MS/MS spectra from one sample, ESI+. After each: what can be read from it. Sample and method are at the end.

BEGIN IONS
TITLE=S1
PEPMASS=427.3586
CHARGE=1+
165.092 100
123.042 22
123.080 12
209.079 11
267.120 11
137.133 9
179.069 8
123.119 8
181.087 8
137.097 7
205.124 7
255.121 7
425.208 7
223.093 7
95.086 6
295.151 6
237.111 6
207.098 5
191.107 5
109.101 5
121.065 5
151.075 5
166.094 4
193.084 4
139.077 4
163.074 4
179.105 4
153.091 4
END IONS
Ion formula C29H47O2+; adduct and structure open. Confidence 0.92. Observed at 7.8 min.
Ranked candidates for C29H46O2 [M+H]+: CC(C)=CCCC(C)=CCCC(C)CCCC1(C)CCc2c(C)c(O)c(C)c(C)c2O1 (0.42); CC(C)=CCCC(C)=CCCC(C)=CCCC(C)CCc1c(C)c(O)c(C)c(C)c1O (0.10); other (0.48)
Peak formulas, by exact mass: 95.086 C7H11+; 109.101 C8H13+; 121.065 C8H9O+; 123.080 C8H11O+; 123.119 C9H15+; 137.097 C9H13O+; 137.133 C10H17+; 139.077 C8H11O2+; 151.075 C9H11O2+; 153.091 C9H13O2+; 165.092 C10H13O2+; 191.107 C12H15O2+; 205.124 C13H17O2+

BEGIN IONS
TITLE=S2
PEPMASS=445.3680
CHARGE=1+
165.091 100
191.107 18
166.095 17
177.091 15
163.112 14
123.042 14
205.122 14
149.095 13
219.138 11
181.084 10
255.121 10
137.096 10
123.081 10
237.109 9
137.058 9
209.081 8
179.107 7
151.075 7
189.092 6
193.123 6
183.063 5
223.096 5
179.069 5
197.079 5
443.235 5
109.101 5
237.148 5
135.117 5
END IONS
Ion formula C29H49O3+; adduct and structure open. Confidence 1.00. Observed at 8.8 min.
Peak formulas, by exact mass: 109.101 C8H13+; 123.081 C8H11O+; 135.117 C10H15+; 137.096 C9H13O+; 151.075 C9H11O2+; 163.112 C11H15O+; 165.091 C10H13O2+; 177.091 C11H13O2+; 179.107 C11H15O2+; 189.092 C12H13O2+; 191.107 C12H15O2+; 193.123 C12H17O2+; 205.122 C13H17O2+; 219.138 C14H19O2+; 237.148 C14H21O3+

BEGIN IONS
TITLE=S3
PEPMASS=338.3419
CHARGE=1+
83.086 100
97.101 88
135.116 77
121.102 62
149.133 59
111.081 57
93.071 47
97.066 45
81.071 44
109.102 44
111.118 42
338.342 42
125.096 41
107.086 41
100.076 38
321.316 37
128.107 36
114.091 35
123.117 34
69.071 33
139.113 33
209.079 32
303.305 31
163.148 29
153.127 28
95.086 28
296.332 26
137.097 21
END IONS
Best ion formula, uncertain: C22H44NO+. Confidence 0.80. Observed at 9.7 min.
Peak formulas, by exact mass: 69.071 C5H9+; 81.071 C6H9+; 83.086 C6H11+; 93.071 C7H9+; 95.086 C7H11+; 97.066 C6H9O+; 97.101 C7H13+; 100.076 C5H10NO+; 107.086 C8H11+; 109.102 C8H13+; 111.081 C7H11O+; 111.118 C8H15+; 114.091 C6H12NO+; 121.102 C9H13+; 123.117 C9H15+; 125.096 C8H13O+; 128.107 C7H14NO+; 135.116 C10H15+; 137.097 C9H13O+; 139.113 C9H15O+; 149.133 C11H17+; 153.127 C10H17O+; 163.148 C12H19+; 296.332 C20H42N+; 303.305 C22H39+; 321.316 C22H41O+; 338.342 precursor

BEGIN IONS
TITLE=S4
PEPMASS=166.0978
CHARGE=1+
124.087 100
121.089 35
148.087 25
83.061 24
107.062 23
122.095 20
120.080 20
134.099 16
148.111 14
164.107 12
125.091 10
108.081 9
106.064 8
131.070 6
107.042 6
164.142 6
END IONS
C8H12N3O+; most likely C8H11N3O as [M+H]+. No structure assigned. Confidence 0.90. Observed at 13.2 min.
Peak formulas, by exact mass: 83.061 C4H7N2+; 106.064 C7H8N+; 107.062 C6H7N2+; 108.081 C7H10N+; 124.087 C6H10N3+; 148.087 C8H10N3+

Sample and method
Sample origin: Homo sapiens
Mass spectrometer: maXis
Sample metadata: extract: 90% ethanol, resuspended in 50% methanol; method: C18 RP-UHPLC, positive ESI, Bruker maXis Impact HD; material: feces (swab extract)
Title: feeding study
